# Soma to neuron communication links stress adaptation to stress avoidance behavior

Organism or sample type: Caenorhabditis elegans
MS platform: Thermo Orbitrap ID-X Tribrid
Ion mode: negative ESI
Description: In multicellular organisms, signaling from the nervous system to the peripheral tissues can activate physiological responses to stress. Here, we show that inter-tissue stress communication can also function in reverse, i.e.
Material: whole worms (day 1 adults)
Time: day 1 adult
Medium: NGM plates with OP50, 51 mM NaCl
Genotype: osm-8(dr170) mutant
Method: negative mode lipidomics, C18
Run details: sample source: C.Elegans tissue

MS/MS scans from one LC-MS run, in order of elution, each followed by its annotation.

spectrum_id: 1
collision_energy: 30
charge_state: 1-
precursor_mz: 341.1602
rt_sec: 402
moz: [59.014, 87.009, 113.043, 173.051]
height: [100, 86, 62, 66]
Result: The ion is C17H25O7-. (p = 0.91).
Annotated peaks: 87.009 C3H3O3- | 59.014 C2H3O2-

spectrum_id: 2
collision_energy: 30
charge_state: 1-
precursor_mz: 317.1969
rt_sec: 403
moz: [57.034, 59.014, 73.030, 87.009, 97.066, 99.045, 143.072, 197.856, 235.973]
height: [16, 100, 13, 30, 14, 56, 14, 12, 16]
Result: The ion is C16H29O6-. (p = 0.98).
Annotated peaks: 143.072 C7H11O3- | 99.045 C5H7O2- | 97.066 C6H9O- | 87.009 C3H3O3- | 73.030 C3H5O2- | 59.014 C2H3O2- | 57.034 C3H5O-

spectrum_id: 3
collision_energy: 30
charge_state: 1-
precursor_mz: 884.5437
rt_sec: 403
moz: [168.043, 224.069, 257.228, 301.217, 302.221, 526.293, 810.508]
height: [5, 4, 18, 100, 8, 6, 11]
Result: Level 3: PC 20:5_20:5 | C48H76NO8P | [M+CH3COO]-. Double-bond positions are not determined.
Annotated peaks: 810.508 C47H73NO8P- (C3H6O2 lost) | 526.293 C27H45NO7P- | 301.217 C20H29O2- | 257.228 C19H29- | 224.069 C7H15NO5P- | 168.043 C4H11NO4P-

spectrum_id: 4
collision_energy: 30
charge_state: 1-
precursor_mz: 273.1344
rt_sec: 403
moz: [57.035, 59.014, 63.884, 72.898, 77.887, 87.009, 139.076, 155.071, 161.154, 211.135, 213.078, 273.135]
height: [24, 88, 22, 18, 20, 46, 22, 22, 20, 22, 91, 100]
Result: The ion is C13H21O6-. (p = 1.00).
Annotated peaks: 273.135 precursor | 213.078 C10H13O5- (C3H8O lost) | 155.071 C8H11O3- | 139.076 C8H11O2- | 87.009 C3H3O3- | 59.014 C2H3O2- | 57.035 C3H5O-

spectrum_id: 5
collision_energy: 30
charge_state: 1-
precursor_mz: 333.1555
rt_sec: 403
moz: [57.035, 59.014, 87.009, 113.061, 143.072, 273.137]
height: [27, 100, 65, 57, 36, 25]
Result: The ion is C15H25O8-. (p = 0.98).
Annotated peaks: 143.072 C7H11O3- | 113.061 C6H9O2- | 87.009 C3H3O3- | 59.014 C2H3O2- | 57.035 C3H5O-

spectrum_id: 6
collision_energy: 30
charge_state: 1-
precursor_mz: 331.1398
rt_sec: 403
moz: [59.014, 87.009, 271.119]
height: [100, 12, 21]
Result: The ion is C15H23O8-. (p = 0.99).
Annotated peaks: 271.119 C13H19O6- (C2H4O2 lost) | 87.009 C3H3O3- | 59.014 C2H3O2-

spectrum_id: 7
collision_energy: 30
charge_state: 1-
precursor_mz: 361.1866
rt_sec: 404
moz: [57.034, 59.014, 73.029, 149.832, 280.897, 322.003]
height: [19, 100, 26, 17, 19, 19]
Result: The ion is C17H29O8-. (p = 0.99).
Annotated peaks: 73.029 C3H5O2- | 59.014 C2H3O2- | 57.034 C3H5O-

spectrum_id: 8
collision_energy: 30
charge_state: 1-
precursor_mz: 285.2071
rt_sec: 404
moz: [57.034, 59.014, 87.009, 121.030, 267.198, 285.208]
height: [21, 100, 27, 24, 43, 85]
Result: The ion is C16H29O4-. (p = 1.00).
Annotated peaks: 285.208 precursor | 267.198 C16H27O3- (H2O lost) | 121.030 C7H5O2- | 87.009 C3H3O3- | 59.014 C2H3O2- | 57.034 C3H5O-

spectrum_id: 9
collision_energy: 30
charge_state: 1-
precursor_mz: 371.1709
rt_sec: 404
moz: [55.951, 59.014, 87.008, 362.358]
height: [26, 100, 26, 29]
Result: The ion is C18H27O8-. (p = 0.97).
Annotated peaks: 87.008 C3H3O3- | 59.014 C2H3O2-

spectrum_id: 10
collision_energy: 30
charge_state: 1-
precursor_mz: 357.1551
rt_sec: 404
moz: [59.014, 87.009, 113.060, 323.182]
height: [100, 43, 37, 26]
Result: The ion is C17H25O8-. (p = 0.91).
Annotated peaks: 113.060 C6H9O2- | 87.009 C3H3O3- | 59.014 C2H3O2-

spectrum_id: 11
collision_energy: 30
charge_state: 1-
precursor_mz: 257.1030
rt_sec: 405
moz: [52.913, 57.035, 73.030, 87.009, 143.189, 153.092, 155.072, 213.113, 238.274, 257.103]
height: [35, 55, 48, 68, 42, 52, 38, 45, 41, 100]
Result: The ion is C12H17O6-. (p = 0.99).
Annotated peaks: 257.103 precursor | 213.113 C11H17O4- (CO2 lost) | 155.072 C8H11O3- | 153.092 C9H13O2- | 87.009 C3H3O3- | 73.030 C3H5O2- | 57.035 C3H5O-

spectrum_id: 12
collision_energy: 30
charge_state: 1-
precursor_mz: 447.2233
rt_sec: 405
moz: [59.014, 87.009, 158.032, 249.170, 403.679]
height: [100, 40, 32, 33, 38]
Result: The ion is C21H35O10-. (p = 0.99).
Annotated peaks: 249.170 C12H25O5- | 87.009 C3H3O3- | 59.014 C2H3O2-

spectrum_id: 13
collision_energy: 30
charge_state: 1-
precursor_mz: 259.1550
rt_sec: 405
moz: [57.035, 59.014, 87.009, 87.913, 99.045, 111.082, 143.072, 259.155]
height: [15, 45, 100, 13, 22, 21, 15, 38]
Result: The ion is C13H23O5-. (p = 1.00).
Annotated peaks: 259.155 precursor | 143.072 C7H11O3- | 111.082 C7H11O- | 99.045 C5H7O2- | 87.009 C3H3O3- | 59.014 C2H3O2- | 57.035 C3H5O-

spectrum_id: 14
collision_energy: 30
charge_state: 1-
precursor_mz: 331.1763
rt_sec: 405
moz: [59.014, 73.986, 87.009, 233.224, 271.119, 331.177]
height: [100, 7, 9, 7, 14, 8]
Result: The ion is C16H27O7-. (p = 0.98).
Annotated peaks: 331.177 precursor | 271.119 C13H19O6- (C3H8O lost) | 87.009 C3H3O3- | 59.014 C2H3O2-

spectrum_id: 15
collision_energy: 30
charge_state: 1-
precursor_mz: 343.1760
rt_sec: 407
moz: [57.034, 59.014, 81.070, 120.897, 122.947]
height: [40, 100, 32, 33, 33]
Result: The ion is C17H27O7-. (p = 0.98).
Annotated peaks: 81.070 C6H9- | 59.014 C2H3O2- | 57.034 C3H5O-

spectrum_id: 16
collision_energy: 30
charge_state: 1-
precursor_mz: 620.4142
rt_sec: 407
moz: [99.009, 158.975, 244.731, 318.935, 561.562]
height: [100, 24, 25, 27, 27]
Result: Not annotated.

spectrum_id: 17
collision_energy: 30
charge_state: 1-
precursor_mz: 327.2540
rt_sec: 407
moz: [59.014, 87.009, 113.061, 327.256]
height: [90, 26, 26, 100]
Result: The ion is C19H35O4-. (p = 0.98).
Annotated peaks: 327.256 precursor | 113.061 C6H9O2- | 87.009 C3H3O3- | 59.014 C2H3O2-

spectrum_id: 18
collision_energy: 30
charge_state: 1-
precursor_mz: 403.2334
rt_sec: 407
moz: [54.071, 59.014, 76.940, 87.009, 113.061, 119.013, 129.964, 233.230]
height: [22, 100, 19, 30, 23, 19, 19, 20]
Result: The ion is C20H35O8-. (p = 0.97).
Annotated peaks: 113.061 C6H9O2- | 87.009 C3H3O3- | 59.014 C2H3O2-

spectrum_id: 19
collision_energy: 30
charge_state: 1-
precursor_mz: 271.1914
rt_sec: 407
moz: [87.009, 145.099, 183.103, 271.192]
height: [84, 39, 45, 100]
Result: The ion is C15H27O4-. (p = 0.95).
Annotated peaks: 271.192 precursor | 183.103 C10H15O3- (C5H12O lost) | 87.009 C3H3O3-

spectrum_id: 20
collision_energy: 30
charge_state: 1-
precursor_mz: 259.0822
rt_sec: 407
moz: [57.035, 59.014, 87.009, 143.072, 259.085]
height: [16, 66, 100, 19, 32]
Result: The ion is C11H15O7-. (p = 0.99).
Annotated peaks: 259.085 precursor | 143.072 C7H11O3- | 87.009 C3H3O3- | 59.014 C2H3O2- | 57.035 C3H5O-
